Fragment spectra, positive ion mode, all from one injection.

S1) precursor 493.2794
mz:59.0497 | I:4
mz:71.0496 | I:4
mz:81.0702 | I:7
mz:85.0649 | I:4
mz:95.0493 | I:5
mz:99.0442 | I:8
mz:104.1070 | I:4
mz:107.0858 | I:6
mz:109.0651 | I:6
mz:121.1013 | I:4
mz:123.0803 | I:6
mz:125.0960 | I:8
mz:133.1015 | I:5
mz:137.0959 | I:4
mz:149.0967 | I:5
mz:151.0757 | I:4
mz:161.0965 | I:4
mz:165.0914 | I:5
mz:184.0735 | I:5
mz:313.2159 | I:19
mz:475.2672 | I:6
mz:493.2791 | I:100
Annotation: Tentative composition C27H41O8+. This ion alone may not settle the call. Estimated probability 0.61. RT 3.3 min.
Assigned peaks: 59.0497 = C3H7O+ | 71.0496 = C4H7O+ | 81.0702 = C6H9+ | 85.0649 = C5H9O+ | 95.0493 = C6H7O+ | 99.0442 = C5H7O2+ | 107.0858 = C8H11+ | 109.0651 = C7H9O+ | 137.0959 = C9H13O+ | 149.0967 = C10H13O+ | 151.0757 = C9H11O2+ | 161.0965 = C11H13O+ | 165.0914 = C10H13O2+ | 184.0735 = C9H12O4+• | 313.2159 = C21H29O2+ | 475.2672 = C27H39O7+ loss of H2O | 493.2791 = C27H41O8+ precursor

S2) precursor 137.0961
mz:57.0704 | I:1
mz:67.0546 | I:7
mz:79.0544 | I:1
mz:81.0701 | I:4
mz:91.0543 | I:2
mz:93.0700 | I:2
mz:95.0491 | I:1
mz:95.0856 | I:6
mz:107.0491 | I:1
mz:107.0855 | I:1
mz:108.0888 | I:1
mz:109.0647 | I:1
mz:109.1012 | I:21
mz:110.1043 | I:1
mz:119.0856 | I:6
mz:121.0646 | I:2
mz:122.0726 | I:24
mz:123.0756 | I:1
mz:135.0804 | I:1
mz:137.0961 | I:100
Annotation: The ion is C9H13O+. Estimated probability 1.00. RT 3.2 min.
Assigned peaks: 67.0546 = C5H7+ loss of C4H6O | 81.0701 = C6H9+ loss of C3H4O | 91.0543 = C7H7+ loss of C2H6O | 93.0700 = C7H9+ loss of C2H4O | 95.0856 = C7H11+ loss of C2H2O | 107.0491 = C7H7O+ loss of C2H6 | 109.1012 = C8H13+ loss of CO | 119.0856 = C9H11+ loss of H2O | 121.0646 = C8H9O+ loss of CH4 | 122.0726 = C8H10O+• | 137.0961 = C9H13O+ precursor

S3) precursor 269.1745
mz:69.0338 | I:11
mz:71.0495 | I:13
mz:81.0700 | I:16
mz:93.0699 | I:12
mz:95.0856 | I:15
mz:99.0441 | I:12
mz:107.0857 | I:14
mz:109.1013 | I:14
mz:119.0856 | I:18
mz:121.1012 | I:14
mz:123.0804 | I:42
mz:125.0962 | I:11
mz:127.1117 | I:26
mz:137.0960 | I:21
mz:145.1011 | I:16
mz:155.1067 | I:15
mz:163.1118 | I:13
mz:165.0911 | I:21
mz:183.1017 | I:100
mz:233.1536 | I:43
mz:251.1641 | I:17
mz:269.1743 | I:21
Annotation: The ion is C15H25O4+. Estimated probability 1.00. RT 3.1 min.
Assigned peaks: 69.0338 = C4H5O+ | 71.0495 = C4H7O+ | 81.0700 = C6H9+ | 93.0699 = C7H9+ | 95.0856 = C7H11+ | 99.0441 = C5H7O2+ | 107.0857 = C8H11+ | 109.1013 = C8H13+ | 119.0856 = C9H11+ | 127.1117 = C8H15O+ | 137.0960 = C9H13O+ | 145.1011 = C11H13+ | 155.1067 = C9H15O2+ | 163.1118 = C11H15O+ | 165.0911 = C10H13O2+ | 183.1017 = C10H15O3+ loss of C5H10O | 233.1536 = C15H21O2+ loss of 2 H2O | 251.1641 = C15H23O3+ loss of H2O | 269.1743 = C15H25O4+ precursor

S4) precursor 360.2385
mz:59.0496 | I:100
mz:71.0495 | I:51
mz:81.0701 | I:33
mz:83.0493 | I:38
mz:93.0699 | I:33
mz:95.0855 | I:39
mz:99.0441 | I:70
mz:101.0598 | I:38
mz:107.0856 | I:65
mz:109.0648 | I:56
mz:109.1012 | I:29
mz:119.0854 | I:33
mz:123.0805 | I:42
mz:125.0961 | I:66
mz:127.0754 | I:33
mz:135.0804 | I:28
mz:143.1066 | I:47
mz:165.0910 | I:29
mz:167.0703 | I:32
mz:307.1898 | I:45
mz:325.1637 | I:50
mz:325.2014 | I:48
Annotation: Likely formula C18H30O6 ([M+NH4]+, ion C18H34NO6+). Estimated probability 0.96. RT 3.2 min.
Assigned peaks: 59.0496 = C3H7O+ | 71.0495 = C4H7O+ | 81.0701 = C6H9+ | 83.0493 = C5H7O+ | 93.0699 = C7H9+ | 95.0855 = C7H11+ | 99.0441 = C5H7O2+ | 101.0598 = C5H9O2+ | 107.0856 = C8H11+ | 109.0648 = C7H9O+ | 109.1012 = C8H13+ | 119.0854 = C9H11+ | 127.0754 = C7H11O2+ | 143.1066 = C8H15O2+ | 165.0910 = C10H13O2+ | 167.0703 = C9H11O3+ | 307.1898 = C18H27O4+ loss of 2 H2O + NH3 | 325.2014 = C18H29O5+ loss of H2O + NH3

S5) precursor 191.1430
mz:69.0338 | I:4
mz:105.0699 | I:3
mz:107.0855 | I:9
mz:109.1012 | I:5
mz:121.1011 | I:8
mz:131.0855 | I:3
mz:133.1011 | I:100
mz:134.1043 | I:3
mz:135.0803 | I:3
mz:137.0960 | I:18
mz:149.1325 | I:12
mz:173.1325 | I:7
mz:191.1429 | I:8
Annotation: The ion is C13H19O+. Estimated probability 1.00. RT 3.2 min.
Assigned peaks: 107.0855 = C8H11+ loss of C5H8O | 109.1012 = C8H13+ loss of C5H6O | 137.0960 = C9H13O+ loss of C4H6 | 149.1325 = C11H17+ loss of C2H2O | 173.1325 = C13H17+ loss of H2O | 191.1429 = C13H19O+ precursor
Chance of each structure: CC1=CC(=O)CC(C)(C)C1C=CC(C)O as [M+H-H2O]+ 0.05 | 4-(2,6,6-Trimethylcyclohexa-1,3-dienyl)but-3-en-2-one, CC(=O)C=CC1=C(C)C=CCC1(C)C as [M+H]+ 0.05 | CC(=O)C=CC1C(C)=CCC(O)C1(C)C as [M+H-H2O]+ 0.04 | Megastigmatrienone, C=CC=CC1C(C)=CC(=O)CC1(C)C as [M+H]+ 0.03 | other 0.83

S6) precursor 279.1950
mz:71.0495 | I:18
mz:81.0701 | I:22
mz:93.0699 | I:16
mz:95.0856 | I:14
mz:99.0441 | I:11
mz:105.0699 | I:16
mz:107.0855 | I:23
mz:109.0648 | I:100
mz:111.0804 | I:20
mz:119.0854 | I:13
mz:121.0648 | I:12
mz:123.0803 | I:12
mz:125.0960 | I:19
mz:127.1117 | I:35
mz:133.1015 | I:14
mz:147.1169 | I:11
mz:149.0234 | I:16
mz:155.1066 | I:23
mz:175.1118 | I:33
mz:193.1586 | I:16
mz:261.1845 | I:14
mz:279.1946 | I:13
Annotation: The ion is C17H27O3+. Estimated probability 0.99. RT 3.2 min.
Assigned peaks: 71.0495 = C4H7O+ | 81.0701 = C6H9+ | 93.0699 = C7H9+ | 95.0856 = C7H11+ | 99.0441 = C5H7O2+ | 105.0699 = C8H9+ | 107.0855 = C8H11+ | 109.0648 = C7H9O+ | 111.0804 = C7H11O+ | 119.0854 = C9H11+ | 121.0648 = C8H9O+ | 127.1117 = C8H15O+ | 147.1169 = C11H15+ | 155.1066 = C9H15O2+ | 175.1118 = C12H15O+ | 193.1586 = C13H21O+ loss of C4H6O2 | 261.1845 = C17H25O2+ loss of H2O | 279.1946 = C17H27O3+ precursor

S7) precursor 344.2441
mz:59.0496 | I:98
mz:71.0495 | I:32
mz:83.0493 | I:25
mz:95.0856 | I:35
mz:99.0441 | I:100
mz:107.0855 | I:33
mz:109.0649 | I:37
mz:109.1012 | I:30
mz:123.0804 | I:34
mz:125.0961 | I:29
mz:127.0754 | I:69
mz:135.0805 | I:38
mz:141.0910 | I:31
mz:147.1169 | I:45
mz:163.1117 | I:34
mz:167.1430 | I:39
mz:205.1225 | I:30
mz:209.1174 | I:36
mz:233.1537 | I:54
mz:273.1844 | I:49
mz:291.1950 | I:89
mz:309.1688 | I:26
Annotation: Likely formula C18H30O5 ([M+NH4]+, ion C18H34NO5+). Estimated probability 0.98. RT 3.2 min.
Assigned peaks: 59.0496 = C3H7O+ | 71.0495 = C4H7O+ | 83.0493 = C5H7O+ | 95.0856 = C7H11+ | 99.0441 = C5H7O2+ | 107.0855 = C8H11+ | 109.0649 = C7H9O+ | 109.1012 = C8H13+ | 127.0754 = C7H11O2+ | 141.0910 = C8H13O2+ | 147.1169 = C11H15+ | 163.1117 = C11H15O+ | 167.1430 = C11H19O+ | 233.1537 = C15H21O2+ | 273.1844 = C18H25O2+ loss of H9NO3 | 291.1950 = C18H27O3+ loss of 2 H2O + NH3

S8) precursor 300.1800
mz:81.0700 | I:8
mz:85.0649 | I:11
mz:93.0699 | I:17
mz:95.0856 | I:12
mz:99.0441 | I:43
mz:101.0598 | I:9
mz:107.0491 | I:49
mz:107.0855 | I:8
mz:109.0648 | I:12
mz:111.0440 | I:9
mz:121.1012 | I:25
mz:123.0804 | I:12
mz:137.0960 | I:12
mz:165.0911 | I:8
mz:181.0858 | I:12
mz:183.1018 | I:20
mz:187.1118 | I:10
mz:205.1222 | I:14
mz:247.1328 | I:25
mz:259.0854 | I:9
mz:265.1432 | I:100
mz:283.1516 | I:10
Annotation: The ion is C15H26NO5+. Estimated probability 1.00. RT 3.2 min.
Assigned peaks: 81.0700 = C6H9+ | 85.0649 = C5H9O+ | 93.0699 = C7H9+ | 95.0856 = C7H11+ | 99.0441 = C5H7O2+ | 101.0598 = C5H9O2+ | 107.0491 = C7H7O+ | 107.0855 = C8H11+ | 109.0648 = C7H9O+ | 111.0440 = C6H7O2+ | 137.0960 = C9H13O+ | 165.0911 = C10H13O2+ | 181.0858 = C10H13O3+ | 183.1018 = C10H15O3+ | 187.1118 = C13H15O+ | 205.1222 = C13H17O2+ loss of C2H9NO3 | 247.1328 = C15H19O3+ loss of 2 H2O + NH3 | 265.1432 = C15H21O4+ loss of H2O + NH3

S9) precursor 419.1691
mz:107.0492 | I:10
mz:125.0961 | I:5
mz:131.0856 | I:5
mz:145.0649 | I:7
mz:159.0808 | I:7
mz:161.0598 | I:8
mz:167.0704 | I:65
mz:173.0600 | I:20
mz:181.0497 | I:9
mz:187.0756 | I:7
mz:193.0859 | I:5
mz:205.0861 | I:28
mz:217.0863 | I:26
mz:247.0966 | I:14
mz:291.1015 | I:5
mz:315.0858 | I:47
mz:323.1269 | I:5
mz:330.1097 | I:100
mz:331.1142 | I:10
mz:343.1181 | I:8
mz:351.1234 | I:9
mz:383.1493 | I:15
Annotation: C22H26O8, [M+H]+: syringaresinol or an isomer (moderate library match). COc1cc(C2OCC3C(c4cc(OC)c(O)c(OC)c4)OCC23)cc(OC)c1O. (Furanoid lignans). RT 3.3 min.
Assigned peaks: 107.0492 = C7H7O+ | 145.0649 = C10H9O+ | 167.0704 = C9H11O3+ | 173.0600 = C11H9O2+ | 181.0497 = C9H9O4+ | 187.0756 = C12H11O2+ | 205.0861 = C12H13O3+ | 217.0863 = C13H13O3+ | 247.0966 = C14H15O4+ | 291.1015 = C19H15O3+ | 315.0858 = C17H15O6+ | 330.1097 = C18H18O6+• | 343.1181 = C19H19O6+ loss of C3H8O2 | 351.1234 = C21H19O5+ loss of CH8O3

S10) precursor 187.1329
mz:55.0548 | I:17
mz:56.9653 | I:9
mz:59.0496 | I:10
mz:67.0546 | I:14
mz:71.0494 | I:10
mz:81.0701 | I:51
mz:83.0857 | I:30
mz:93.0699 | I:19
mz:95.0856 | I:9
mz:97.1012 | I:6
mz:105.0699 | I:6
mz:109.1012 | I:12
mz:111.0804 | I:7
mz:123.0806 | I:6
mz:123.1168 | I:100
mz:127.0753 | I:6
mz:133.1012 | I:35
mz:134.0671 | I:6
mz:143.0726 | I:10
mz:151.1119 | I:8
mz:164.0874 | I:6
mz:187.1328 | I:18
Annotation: Likely formula C10H18O3 ([M+H]+, ion C10H19O3+). Estimated probability 0.96. RT 3.2 min.
Assigned peaks: 55.0548 = C4H7+ | 59.0496 = C3H7O+ | 67.0546 = C5H7+ | 71.0494 = C4H7O+ | 81.0701 = C6H9+ | 83.0857 = C6H11+ | 93.0699 = C7H9+ loss of C3H10O3 | 95.0856 = C7H11+ loss of C3H8O3 | 97.1012 = C7H13+ loss of C3H6O3 | 105.0699 = C8H9+ loss of C2H10O3 | 109.1012 = C8H13+ loss of C2H6O3 | 111.0804 = C7H11O+ loss of C3H8O2 | 123.1168 = C9H15+ loss of CH2O2 + H2O | 127.0753 = C7H11O2+ loss of C3H8O | 151.1119 = C10H15O+ loss of 2 H2O | 187.1328 = C10H19O3+ precursor

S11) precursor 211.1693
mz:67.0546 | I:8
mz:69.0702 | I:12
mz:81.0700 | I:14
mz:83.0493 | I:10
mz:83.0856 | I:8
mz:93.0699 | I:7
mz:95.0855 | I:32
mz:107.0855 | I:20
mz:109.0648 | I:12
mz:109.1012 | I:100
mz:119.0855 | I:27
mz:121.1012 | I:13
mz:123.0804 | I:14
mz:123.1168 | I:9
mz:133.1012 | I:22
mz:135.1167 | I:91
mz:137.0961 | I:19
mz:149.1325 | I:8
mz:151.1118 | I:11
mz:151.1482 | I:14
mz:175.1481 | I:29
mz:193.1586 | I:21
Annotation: The ion is C13H23O2+. Estimated probability 1.00. RT 3.2 min.
Assigned peaks: 67.0546 = C5H7+ | 69.0702 = C5H9+ | 81.0700 = C6H9+ | 83.0493 = C5H7O+ | 83.0856 = C6H11+ | 93.0699 = C7H9+ | 95.0855 = C7H11+ | 107.0855 = C8H11+ | 109.0648 = C7H9O+ | 109.1012 = C8H13+ | 123.1168 = C9H15+ loss of C4H8O2 | 135.1167 = C10H15+ loss of C3H8O2 | 137.0961 = C9H13O+ loss of C4H10O | 149.1325 = C11H17+ loss of C2H6O2 | 151.1118 = C10H15O+ loss of C3H8O | 151.1482 = C11H19+ loss of C2H4O2 | 175.1481 = C13H19+ loss of 2 H2O | 193.1586 = C13H21O+ loss of H2O

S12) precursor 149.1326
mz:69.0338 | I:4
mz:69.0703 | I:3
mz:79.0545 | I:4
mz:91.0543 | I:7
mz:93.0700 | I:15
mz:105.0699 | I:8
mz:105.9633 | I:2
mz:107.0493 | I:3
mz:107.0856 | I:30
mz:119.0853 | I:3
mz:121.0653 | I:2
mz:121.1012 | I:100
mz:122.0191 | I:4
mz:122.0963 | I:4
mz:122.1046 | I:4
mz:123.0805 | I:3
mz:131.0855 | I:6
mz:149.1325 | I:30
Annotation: The ion is C11H17+. Estimated probability 1.00. RT 3.2 min.
Assigned peaks: 79.0545 = C6H7+ loss of C5H10 | 91.0543 = C7H7+ loss of C4H10 | 93.0700 = C7H9+ loss of C4H8 | 105.0699 = C8H9+ loss of C3H8 | 107.0856 = C8H11+ loss of C3H6 | 149.1325 = C11H17+ precursor

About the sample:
Species: Homo sapiens
Instrument: Q Exactive
Sample metadata: method: C18 positive ESI, Q Exactive; clinical group: healthy; material: nasal cavity; extract: ethanol-water (9:1)
Study: Amerindians UrbanizationGradient
